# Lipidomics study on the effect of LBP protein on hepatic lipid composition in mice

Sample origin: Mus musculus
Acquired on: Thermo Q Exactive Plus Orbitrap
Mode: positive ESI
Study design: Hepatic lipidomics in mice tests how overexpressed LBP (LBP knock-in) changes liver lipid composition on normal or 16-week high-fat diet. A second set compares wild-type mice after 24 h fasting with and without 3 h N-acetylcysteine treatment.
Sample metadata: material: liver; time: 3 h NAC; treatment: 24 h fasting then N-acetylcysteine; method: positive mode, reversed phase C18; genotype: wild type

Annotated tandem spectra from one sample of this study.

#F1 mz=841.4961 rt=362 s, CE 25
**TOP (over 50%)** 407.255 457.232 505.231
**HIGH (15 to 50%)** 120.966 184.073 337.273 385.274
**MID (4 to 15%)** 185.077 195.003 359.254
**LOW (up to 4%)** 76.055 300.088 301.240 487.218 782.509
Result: Unassigned.

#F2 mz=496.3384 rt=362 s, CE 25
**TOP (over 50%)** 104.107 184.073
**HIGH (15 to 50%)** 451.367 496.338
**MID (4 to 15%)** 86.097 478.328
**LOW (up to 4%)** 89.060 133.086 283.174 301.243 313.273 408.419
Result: LPC 16:0, C24H50NO7P, [M+H]+; lysophosphatidylcholine by its class-specific fragments.
Peaks:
m/z 496.338 precursor
m/z 478.328 C24H49NO6P+
m/z 184.073 C5H15NO4P+
m/z 104.107 C5H14NO+
m/z 86.097 C5H12N+

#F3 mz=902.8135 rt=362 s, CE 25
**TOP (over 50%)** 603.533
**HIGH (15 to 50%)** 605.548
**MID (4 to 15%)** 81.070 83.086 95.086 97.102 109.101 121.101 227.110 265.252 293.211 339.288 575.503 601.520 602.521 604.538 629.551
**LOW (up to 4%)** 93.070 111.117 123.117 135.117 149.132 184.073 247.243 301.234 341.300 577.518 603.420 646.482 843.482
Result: triacylglycerol; TG 54:3; C57H104O6; [M+NH4]+.
Peaks:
m/z 629.551 C41H73O4+
m/z 603.533 C39H71O4+
m/z 601.520 C39H69O4+
m/z 575.503 C37H67O4+
m/z 293.211 C18H29O3+
m/z 265.252 C18H33O+
m/z 121.101 C9H13+
m/z 109.101 C8H13+
m/z 97.102 C7H13+
m/z 95.086 C7H11+
m/z 83.086 C6H11+
m/z 81.070 C6H9+

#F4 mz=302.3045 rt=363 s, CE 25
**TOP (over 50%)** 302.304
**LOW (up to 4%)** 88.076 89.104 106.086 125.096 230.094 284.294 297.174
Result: Ion formula C18H40NO2+; adduct and structure open. Estimated probability 0.98.
Possible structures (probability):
0.23 2,2'-(Tetradecylimino)diethanol, CCCCCCCCCCCCCCN(CCO)CCO as [M+H]+
0.06 stearic acid, CCCCCCCCCCCCCCCCCC(=O)O as [M+NH4]+
0.71 not listed
Peaks:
m/z 302.304 precursor
m/z 284.294 C18H38NO+
m/z 125.096 C8H13O+
m/z 106.086 C4H12NO2+
m/z 88.076 C4H10NO+

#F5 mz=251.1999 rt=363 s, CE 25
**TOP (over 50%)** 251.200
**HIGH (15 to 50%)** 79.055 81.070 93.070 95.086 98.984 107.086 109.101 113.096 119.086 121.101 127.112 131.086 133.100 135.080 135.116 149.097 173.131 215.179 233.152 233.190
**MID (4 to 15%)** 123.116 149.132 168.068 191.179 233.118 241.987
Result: Ion formula C16H27O2+; adduct and structure open. Estimated probability 1.00.
Peaks:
m/z 251.200 precursor
m/z 233.190 C16H25O+
m/z 215.179 C16H23+
m/z 191.179 C14H23+
m/z 149.132 C11H17+
m/z 149.097 C10H13O+
m/z 135.116 C10H15+
m/z 135.080 C9H11O+
m/z 131.086 C10H11+
m/z 127.112 C8H15O+
m/z 123.116 C9H15+
m/z 121.101 C9H13+
m/z 119.086 C9H11+
m/z 113.096 C7H13O+
m/z 109.101 C8H13+
m/z 107.086 C8H11+
m/z 95.086 C7H11+
m/z 93.070 C7H9+
m/z 81.070 C6H9+
m/z 79.055 C6H7+

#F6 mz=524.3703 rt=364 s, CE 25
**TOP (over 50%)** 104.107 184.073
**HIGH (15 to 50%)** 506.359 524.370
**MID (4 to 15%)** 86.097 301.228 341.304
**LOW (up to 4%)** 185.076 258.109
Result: LPC 18:0, C26H54NO7P, [M+H]+; lysophosphatidylcholine by its class-specific fragments.
Peaks:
m/z 524.370 precursor
m/z 341.304 C21H41O3+
m/z 184.073 C5H15NO4P+
m/z 104.107 C5H14NO+
m/z 86.097 C5H12N+

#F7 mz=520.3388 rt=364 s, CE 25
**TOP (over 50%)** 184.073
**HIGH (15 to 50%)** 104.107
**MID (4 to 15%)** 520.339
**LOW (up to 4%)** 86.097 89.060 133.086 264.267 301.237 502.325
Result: lysophosphatidylcholine; LPC 18:2; C26H50NO7P; [M+H]+.
Peaks:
m/z 520.339 precursor
m/z 184.073 C5H15NO4P+
m/z 104.107 C5H14NO+

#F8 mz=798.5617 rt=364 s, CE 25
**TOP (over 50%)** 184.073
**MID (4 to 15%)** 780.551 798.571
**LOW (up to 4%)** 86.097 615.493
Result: [M+H]+ of PC 36:4;O, C44H80NO9P. Estimated probability 0.98.
Peaks:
m/z 798.571 precursor
m/z 184.073 C5H15NO4P+
